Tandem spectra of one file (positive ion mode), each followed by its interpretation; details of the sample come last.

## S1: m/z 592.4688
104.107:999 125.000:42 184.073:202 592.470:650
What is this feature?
[M+H]+ of LPC O-24:1, C32H66NO6P. (p = 0.94). Eluted at 14.6 min.
Annotated peaks: 104.107 = C5H14NO+; 125.000 = C2H6O4P+; 184.073 = C5H15NO4P+; 592.470 = C32H67NO6P+ precursor

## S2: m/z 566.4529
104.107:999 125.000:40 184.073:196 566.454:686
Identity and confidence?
Composition C30H65NO6P+; not identified further. (p = 1.00). Eluted at 14.6 min.
Annotated peaks: 104.107 = C5H14NO+; 184.073 = C5H15NO4P+; 566.454 = C30H65NO6P+ precursor

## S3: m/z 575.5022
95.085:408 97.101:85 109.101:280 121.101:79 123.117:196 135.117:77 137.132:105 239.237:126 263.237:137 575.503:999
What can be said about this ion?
Composition C37H67O4+; not identified further. (p = 0.99). Eluted at 15.1 min.
Annotated peaks: 95.085 = C7H11+; 97.101 = C7H13+; 109.101 = C8H13+; 121.101 = C9H13+; 123.117 = C9H15+; 135.117 = C10H15+; 137.132 = C10H17+; 239.237 = C16H31O+; 263.237 = C18H31O+; 575.503 = C37H67O4+ precursor

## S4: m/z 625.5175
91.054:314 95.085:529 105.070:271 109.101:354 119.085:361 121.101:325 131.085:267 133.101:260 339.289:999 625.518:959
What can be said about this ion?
C41H69O4+; most likely C41H70O5 as [M+H-H2O]+. No structure assigned. (p = 0.98). Eluted at 15.2 min.
Annotated peaks: 91.054 = C7H7+; 95.085 = C7H11+; 105.070 = C8H9+; 109.101 = C8H13+; 119.085 = C9H11+; 121.101 = C9H13+; 131.085 = C10H11+; 133.101 = C10H13+; 339.289 = C21H39O3+; 625.518 = C41H69O4+ precursor

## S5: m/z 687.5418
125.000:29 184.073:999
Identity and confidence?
C38H76N2O6P+; most likely C38H75N2O6P as [M+H]+. No structure assigned. (p = 0.99). Eluted at 15.2 min.
Annotated peaks: 184.073 = C5H15NO4P+

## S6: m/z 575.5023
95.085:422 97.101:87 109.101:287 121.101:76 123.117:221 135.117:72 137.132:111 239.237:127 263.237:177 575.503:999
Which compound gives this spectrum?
Composition C37H67O4+; not identified further. (p = 0.99). Eluted at 15.3 min.
Annotated peaks: 95.085 = C7H11+; 97.101 = C7H13+; 109.101 = C8H13+; 121.101 = C9H13+; 123.117 = C9H15+; 135.117 = C10H15+; 137.132 = C10H17+; 239.237 = C16H31O+; 263.237 = C18H31O+; 575.503 = C37H67O4+ precursor

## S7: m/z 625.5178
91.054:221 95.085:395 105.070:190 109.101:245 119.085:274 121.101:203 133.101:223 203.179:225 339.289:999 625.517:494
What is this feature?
C41H69O4+; most likely C41H70O5 as [M+H-H2O]+. No structure assigned. (p = 0.98). Eluted at 15.5 min.
Annotated peaks: 91.054 = C7H7+; 95.085 = C7H11+; 105.070 = C8H9+; 109.101 = C8H13+; 119.085 = C9H11+; 121.101 = C9H13+; 133.101 = C10H13+; 203.179 = C15H23+; 339.289 = C21H39O3+; 625.517 = C41H69O4+ precursor

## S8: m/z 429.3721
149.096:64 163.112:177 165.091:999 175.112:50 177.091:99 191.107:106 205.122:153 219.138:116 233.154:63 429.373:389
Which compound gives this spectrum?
Composition C29H49O2+; not identified further. (p = 0.98). Eluted at 15.9 min.
Annotated peaks: 149.096 = C10H13O+; 163.112 = C11H15O+; 165.091 = C10H13O2+; 175.112 = C12H15O+; 177.091 = C11H13O2+; 191.107 = C12H15O2+; 205.122 = C13H17O2+; 219.138 = C14H19O2+; 233.154 = C15H21O2+ (loss of C14H28); 429.373 = C29H49O2+ precursor

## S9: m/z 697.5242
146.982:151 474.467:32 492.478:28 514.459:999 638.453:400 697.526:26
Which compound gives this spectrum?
[M+Na]+ of SM 32:1;O2, C37H75N2O6P. (p = 0.97). Eluted at 16.1 min.
Annotated peaks: 146.982 = C2H5NaO4P+; 514.459 = C32H61NNaO2+ (loss of C5H14NO4P); 638.453 = C34H66NNaO6P+ (loss of C3H9N); 697.526 = C37H75N2NaO6P+ precursor

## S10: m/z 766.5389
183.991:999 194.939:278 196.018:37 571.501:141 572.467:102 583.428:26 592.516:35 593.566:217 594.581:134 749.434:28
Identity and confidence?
Unassigned. Eluted at 16.2 min.

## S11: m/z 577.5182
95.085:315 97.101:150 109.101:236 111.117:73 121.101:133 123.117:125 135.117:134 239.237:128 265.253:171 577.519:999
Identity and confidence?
Composition C37H69O4+; not identified further. (p = 1.00). Eluted at 16.7 min.
Annotated peaks: 95.085 = C7H11+; 97.101 = C7H13+; 109.101 = C8H13+; 111.117 = C8H15+; 121.101 = C9H13+; 123.117 = C9H15+; 135.117 = C10H15+; 239.237 = C16H31O+; 265.253 = C18H33O+; 577.519 = C37H69O4+ precursor

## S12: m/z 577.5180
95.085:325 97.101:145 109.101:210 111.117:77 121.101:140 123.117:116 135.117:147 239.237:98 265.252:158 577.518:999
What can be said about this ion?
Composition C37H69O4+; not identified further. (p = 1.00). Eluted at 16.8 min.
Annotated peaks: 95.085 = C7H11+; 97.101 = C7H13+; 109.101 = C8H13+; 111.117 = C8H15+; 121.101 = C9H13+; 123.117 = C9H15+; 135.117 = C10H15+; 239.237 = C16H31O+; 265.252 = C18H33O+; 577.518 = C37H69O4+ precursor

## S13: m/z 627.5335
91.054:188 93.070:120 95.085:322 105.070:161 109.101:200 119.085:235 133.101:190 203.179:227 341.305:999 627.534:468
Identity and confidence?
Composition C41H71O4+; not identified further. Likely class: Glycerolipids. (p = 0.96). Eluted at 17.1 min.
Annotated peaks: 91.054 = C7H7+; 93.070 = C7H9+; 95.085 = C7H11+; 105.070 = C8H9+; 109.101 = C8H13+; 119.085 = C9H11+; 133.101 = C10H13+; 203.179 = C15H23+; 341.305 = C21H41O3+; 627.534 = C41H71O4+ precursor

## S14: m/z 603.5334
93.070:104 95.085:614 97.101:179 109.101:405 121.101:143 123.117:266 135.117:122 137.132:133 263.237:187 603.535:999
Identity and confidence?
C39H71O4+; most likely C39H72O5 as [M+H-H2O]+. No structure assigned. Likely class: Glycerolipids. (p = 0.92). Eluted at 17.2 min.
Annotated peaks: 93.070 = C7H9+; 95.085 = C7H11+; 97.101 = C7H13+; 109.101 = C8H13+; 121.101 = C9H13+; 123.117 = C9H15+; 135.117 = C10H15+; 137.132 = C10H17+; 263.237 = C18H31O+; 603.535 = C39H71O4+ precursor

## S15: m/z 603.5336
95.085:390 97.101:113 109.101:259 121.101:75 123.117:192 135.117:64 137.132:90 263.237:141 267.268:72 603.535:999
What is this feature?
C39H71O4+; most likely C39H72O5 as [M+H-H2O]+. No structure assigned. Likely class: Glycerolipids. (p = 0.92). Eluted at 17.4 min.
Annotated peaks: 95.085 = C7H11+; 97.101 = C7H13+; 109.101 = C8H13+; 121.101 = C9H13+; 123.117 = C9H15+; 135.117 = C10H15+; 137.132 = C10H17+; 263.237 = C18H31O+; 267.268 = C18H35O+; 603.535 = C39H71O4+ precursor

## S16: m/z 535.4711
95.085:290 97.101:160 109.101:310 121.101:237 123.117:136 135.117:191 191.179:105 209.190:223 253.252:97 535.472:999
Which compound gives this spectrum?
Composition C34H63O4+; not identified further. Likely class: Glycerolipids. (p = 0.95). Eluted at 17.9 min.
Annotated peaks: 95.085 = C7H11+; 97.101 = C7H13+; 109.101 = C8H13+; 121.101 = C9H13+; 123.117 = C9H15+; 135.117 = C10H15+; 191.179 = C14H23+; 209.190 = C14H25O+; 253.252 = C17H33O+; 535.472 = C34H63O4+ precursor

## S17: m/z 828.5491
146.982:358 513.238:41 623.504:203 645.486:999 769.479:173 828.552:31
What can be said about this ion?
C46H80NNaO8P+; most likely C46H80NO8P as [M+Na]+. No structure assigned. (p = 0.98). Eluted at 18.2 min.
Annotated peaks: 146.982 = C2H5NaO4P+; 513.238 = C27H39NaO6P+; 623.504 = C41H67O4+; 769.479 = C43H71NaO8P+ (loss of C3H9N); 828.552 = C46H80NNaO8P+ precursor

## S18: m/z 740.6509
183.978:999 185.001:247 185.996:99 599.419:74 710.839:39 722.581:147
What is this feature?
No confident match or formula. Eluted at 18.5 min.

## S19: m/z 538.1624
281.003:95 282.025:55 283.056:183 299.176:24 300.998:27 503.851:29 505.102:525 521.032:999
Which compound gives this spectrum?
Unassigned. Eluted at 18.5 min.

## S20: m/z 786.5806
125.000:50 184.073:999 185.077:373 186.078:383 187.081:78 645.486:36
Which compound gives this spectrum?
Unknown. Eluted at 18.6 min.

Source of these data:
Organism or sample type: Homo sapiens
Mass spectrometer: LTQ Velos ETD
Clinical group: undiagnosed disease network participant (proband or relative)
Material: blood plasma
Method: LC-MS/MS lipidomics positive mode
Data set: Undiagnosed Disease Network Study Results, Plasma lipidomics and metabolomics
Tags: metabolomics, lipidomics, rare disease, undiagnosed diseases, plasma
